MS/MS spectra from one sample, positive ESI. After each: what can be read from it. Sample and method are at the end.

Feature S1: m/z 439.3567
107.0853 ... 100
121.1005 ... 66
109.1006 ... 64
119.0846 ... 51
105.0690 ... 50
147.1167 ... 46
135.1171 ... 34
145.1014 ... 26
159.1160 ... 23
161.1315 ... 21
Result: Composition C30H47O2+; not identified further. It comes off at 864 s.
Annotated peaks: m/z 105.0690 C8H9+; m/z 107.0853 C8H11+; m/z 109.1006 C8H13+; m/z 119.0846 C9H11+; m/z 135.1171 C10H15+; m/z 145.1014 C11H13+; m/z 147.1167 C11H15+; m/z 159.1160 C12H15+; m/z 161.1315 C12H17+

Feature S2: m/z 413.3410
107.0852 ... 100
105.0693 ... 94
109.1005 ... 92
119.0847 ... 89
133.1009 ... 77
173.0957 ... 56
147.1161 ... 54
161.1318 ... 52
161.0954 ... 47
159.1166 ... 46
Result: Composition C28H45O2+; not identified further. It comes off at 865 s.
Annotated peaks: m/z 105.0693 C8H9+; m/z 107.0852 C8H11+; m/z 109.1005 C8H13+; m/z 119.0847 C9H11+; m/z 147.1161 C11H15+; m/z 159.1166 C12H15+; m/z 161.0954 C11H13O+; m/z 161.1318 C12H17+; m/z 173.0957 C12H13O+

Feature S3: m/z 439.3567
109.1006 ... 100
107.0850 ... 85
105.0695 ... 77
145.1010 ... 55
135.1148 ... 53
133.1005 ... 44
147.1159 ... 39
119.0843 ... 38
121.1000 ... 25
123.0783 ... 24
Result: Composition C30H47O2+; not identified further. It comes off at 865 s.
Annotated peaks: m/z 105.0695 C8H9+; m/z 107.0850 C8H11+; m/z 109.1006 C8H13+; m/z 119.0843 C9H11+; m/z 145.1010 C11H13+; m/z 147.1159 C11H15+

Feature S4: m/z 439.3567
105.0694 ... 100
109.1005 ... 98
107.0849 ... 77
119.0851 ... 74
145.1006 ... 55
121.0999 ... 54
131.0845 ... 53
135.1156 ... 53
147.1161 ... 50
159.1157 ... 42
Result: Composition C30H47O2+; not identified further. It comes off at 866 s.
Annotated peaks: m/z 105.0694 C8H9+; m/z 107.0849 C8H11+; m/z 109.1005 C8H13+; m/z 119.0851 C9H11+; m/z 131.0845 C10H11+; m/z 135.1156 C10H15+; m/z 145.1006 C11H13+; m/z 147.1161 C11H15+; m/z 159.1157 C12H15+

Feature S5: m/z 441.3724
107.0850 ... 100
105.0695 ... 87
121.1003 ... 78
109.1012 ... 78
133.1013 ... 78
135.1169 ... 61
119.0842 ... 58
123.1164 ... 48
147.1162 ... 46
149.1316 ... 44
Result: Composition C30H49O2+; not identified further. It comes off at 867 s.
Annotated peaks: m/z 105.0695 C8H9+; m/z 107.0850 C8H11+; m/z 109.1012 C8H13+; m/z 119.0842 C9H11+; m/z 123.1164 C9H15+; m/z 135.1169 C10H15+; m/z 147.1162 C11H15+; m/z 149.1316 C11H17+

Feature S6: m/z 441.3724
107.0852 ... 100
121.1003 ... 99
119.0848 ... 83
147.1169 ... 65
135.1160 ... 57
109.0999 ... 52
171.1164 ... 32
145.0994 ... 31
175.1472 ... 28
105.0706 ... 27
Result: Composition C30H49O2+; not identified further. It comes off at 868 s.
Annotated peaks: m/z 107.0852 C8H11+; m/z 109.0999 C8H13+; m/z 119.0848 C9H11+; m/z 135.1160 C10H15+; m/z 147.1169 C11H15+; m/z 171.1164 C13H15+; m/z 175.1472 C13H19+

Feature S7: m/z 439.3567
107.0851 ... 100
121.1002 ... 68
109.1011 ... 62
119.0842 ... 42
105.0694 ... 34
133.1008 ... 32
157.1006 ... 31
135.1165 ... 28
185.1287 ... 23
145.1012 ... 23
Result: Composition C30H47O2+; not identified further. It comes off at 869 s.
Annotated peaks: m/z 105.0694 C8H9+; m/z 107.0851 C8H11+; m/z 109.1011 C8H13+; m/z 119.0842 C9H11+; m/z 135.1165 C10H15+; m/z 145.1012 C11H13+; m/z 157.1006 C12H13+

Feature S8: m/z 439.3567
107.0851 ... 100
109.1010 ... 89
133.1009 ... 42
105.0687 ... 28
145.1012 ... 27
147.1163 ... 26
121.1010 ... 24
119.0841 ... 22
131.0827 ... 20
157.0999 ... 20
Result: Composition C30H47O2+; not identified further. It comes off at 877 s.
Annotated peaks: m/z 105.0687 C8H9+; m/z 107.0851 C8H11+; m/z 109.1010 C8H13+; m/z 145.1012 C11H13+; m/z 147.1163 C11H15+; m/z 157.0999 C12H13+

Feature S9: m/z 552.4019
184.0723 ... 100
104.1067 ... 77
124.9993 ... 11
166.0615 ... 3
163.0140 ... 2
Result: [M+H]+ of LPC 20:0, C28H58NO7P (rule-based lipid annotation). The spectrum gives chain length, not branching or attachment site. It comes off at 882 s.
Annotated peaks: m/z 104.1067 C5H14NO+; m/z 124.9993 C2H6O4P+; m/z 184.0723 C5H15NO4P+

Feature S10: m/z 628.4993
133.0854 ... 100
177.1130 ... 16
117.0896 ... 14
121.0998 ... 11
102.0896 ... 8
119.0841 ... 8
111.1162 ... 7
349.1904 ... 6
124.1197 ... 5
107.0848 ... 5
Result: C32H70NO10+; most likely C32H66O10 as [M+NH4]+. No structure assigned. It comes off at 883 s.
Candidates for C32H66O10 [M+NH4]+, with the chance of each: 38% CCCCCCCCCCCCCCOCCOCCOCCOCCOCCOCCOCCOCCOCCO; 13% CCCCCCCCOCCOCCOCCOCCOCCOCCOCCOCCOCCOCCCCCC; 5% CCCCCCCCCCCCOCCCCOCCOCCOCCOCCOCCOCCOCCOCCO; 3% CCCCCCCOCCOCCOCCOCCOCCOCCOCCOCCOCCOCCCCCCC; 41% something else
Annotated peaks: m/z 107.0848 C8H11+; m/z 111.1162 C8H15+; m/z 117.0896 C6H13O2+; m/z 119.0841 C9H11+

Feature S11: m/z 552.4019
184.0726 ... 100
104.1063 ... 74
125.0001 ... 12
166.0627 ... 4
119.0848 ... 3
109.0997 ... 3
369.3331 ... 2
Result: [M+H]+ of LPC 20:0, C28H58NO7P (rule-based lipid annotation). It comes off at 884 s.
Annotated peaks: m/z 104.1063 C5H14NO+; m/z 125.0001 C2H6O4P+; m/z 166.0627 C5H13NO3P+; m/z 184.0726 C5H15NO4P+

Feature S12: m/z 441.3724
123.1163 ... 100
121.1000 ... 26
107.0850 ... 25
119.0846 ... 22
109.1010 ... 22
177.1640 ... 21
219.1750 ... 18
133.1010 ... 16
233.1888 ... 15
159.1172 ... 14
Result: Composition C30H49O2+; not identified further. It comes off at 884 s.
Annotated peaks: m/z 107.0850 C8H11+; m/z 109.1010 C8H13+; m/z 119.0846 C9H11+; m/z 123.1163 C9H15+; m/z 159.1172 C12H15+; m/z 177.1640 C13H21+; m/z 233.1888 C16H25O+

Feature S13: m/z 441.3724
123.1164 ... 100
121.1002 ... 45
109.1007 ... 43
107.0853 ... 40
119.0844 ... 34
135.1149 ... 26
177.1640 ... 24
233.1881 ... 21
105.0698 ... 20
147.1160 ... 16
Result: Composition C30H49O2+; not identified further. It comes off at 885 s.
Annotated peaks: m/z 105.0698 C8H9+; m/z 107.0853 C8H11+; m/z 109.1007 C8H13+; m/z 119.0844 C9H11+; m/z 123.1164 C9H15+; m/z 147.1160 C11H15+; m/z 177.1640 C13H21+; m/z 233.1881 C16H25O+

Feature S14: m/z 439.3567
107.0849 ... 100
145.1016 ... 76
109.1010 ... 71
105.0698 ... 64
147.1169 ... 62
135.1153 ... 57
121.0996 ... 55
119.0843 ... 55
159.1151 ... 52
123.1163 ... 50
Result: Composition C30H47O2+; not identified further. It comes off at 896 s.
Annotated peaks: m/z 105.0698 C8H9+; m/z 107.0849 C8H11+; m/z 109.1010 C8H13+; m/z 119.0843 C9H11+; m/z 123.1163 C9H15+; m/z 145.1016 C11H13+; m/z 147.1169 C11H15+

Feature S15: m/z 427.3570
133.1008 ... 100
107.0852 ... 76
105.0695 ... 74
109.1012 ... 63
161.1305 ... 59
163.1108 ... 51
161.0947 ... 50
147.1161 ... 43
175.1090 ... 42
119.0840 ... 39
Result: Composition C29H47O2+; not identified further. It comes off at 897 s.
Annotated peaks: m/z 105.0695 C8H9+; m/z 107.0852 C8H11+; m/z 109.1012 C8H13+; m/z 147.1161 C11H15+; m/z 161.0947 C11H13O+; m/z 163.1108 C11H15O+

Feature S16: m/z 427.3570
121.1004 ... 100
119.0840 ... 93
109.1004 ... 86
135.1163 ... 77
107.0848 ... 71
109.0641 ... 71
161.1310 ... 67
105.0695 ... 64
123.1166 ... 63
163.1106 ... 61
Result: Composition C29H47O2+; not identified further. It comes off at 898 s.
Annotated peaks: m/z 105.0695 C8H9+; m/z 107.0848 C8H11+; m/z 109.0641 C7H9O+; m/z 109.1004 C8H13+; m/z 123.1166 C9H15+; m/z 135.1163 C10H15+; m/z 161.1310 C12H17+; m/z 163.1106 C11H15O+

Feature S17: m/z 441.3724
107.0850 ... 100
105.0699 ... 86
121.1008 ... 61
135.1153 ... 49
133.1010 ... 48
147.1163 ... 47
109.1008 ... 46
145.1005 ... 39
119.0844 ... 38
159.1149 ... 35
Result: Composition C30H49O2+; not identified further. It comes off at 898 s.
Annotated peaks: m/z 105.0699 C8H9+; m/z 107.0850 C8H11+; m/z 109.1008 C8H13+; m/z 119.0844 C9H11+; m/z 145.1005 C11H13+; m/z 147.1163 C11H15+

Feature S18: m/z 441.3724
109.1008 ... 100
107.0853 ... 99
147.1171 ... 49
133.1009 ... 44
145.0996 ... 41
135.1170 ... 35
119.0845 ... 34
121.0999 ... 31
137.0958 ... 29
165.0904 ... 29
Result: Composition C30H49O2+; not identified further. It comes off at 899 s.
Annotated peaks: m/z 107.0853 C8H11+; m/z 109.1008 C8H13+; m/z 119.0845 C9H11+; m/z 135.1170 C10H15+; m/z 137.0958 C9H13O+; m/z 147.1171 C11H15+; m/z 165.0904 C10H13O2+

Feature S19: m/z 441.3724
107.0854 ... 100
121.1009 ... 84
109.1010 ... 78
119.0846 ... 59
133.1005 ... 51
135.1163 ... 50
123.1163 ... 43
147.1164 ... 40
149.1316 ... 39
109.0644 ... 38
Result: Composition C30H49O2+; not identified further. It comes off at 904 s.
Annotated peaks: m/z 107.0854 C8H11+; m/z 109.0644 C7H9O+; m/z 109.1010 C8H13+; m/z 119.0846 C9H11+; m/z 123.1163 C9H15+; m/z 135.1163 C10H15+; m/z 147.1164 C11H15+; m/z 149.1316 C11H17+

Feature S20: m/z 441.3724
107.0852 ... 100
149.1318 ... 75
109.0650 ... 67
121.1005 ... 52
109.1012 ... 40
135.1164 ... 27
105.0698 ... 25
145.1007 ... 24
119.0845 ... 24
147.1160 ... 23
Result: Composition C30H49O2+; not identified further. It comes off at 905 s.
Annotated peaks: m/z 105.0698 C8H9+; m/z 107.0852 C8H11+; m/z 109.0650 C7H9O+; m/z 109.1012 C8H13+; m/z 119.0845 C9H11+; m/z 135.1164 C10H15+; m/z 145.1007 C11H13+; m/z 147.1160 C11H15+; m/z 149.1318 C11H17+

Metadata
Organism or sample type: Oldenlandia diffusa
MS platform: 6545 Q-TOF LC/MS
Preparation in this study: 50% ethanol extract; LC-Q-TOF (Agilent 6545), positive ion mode, data-dependent acquisition.
Run details: material: herbal medicine (traditional Chinese medicine) extract; extract: 50% ethanol
Title: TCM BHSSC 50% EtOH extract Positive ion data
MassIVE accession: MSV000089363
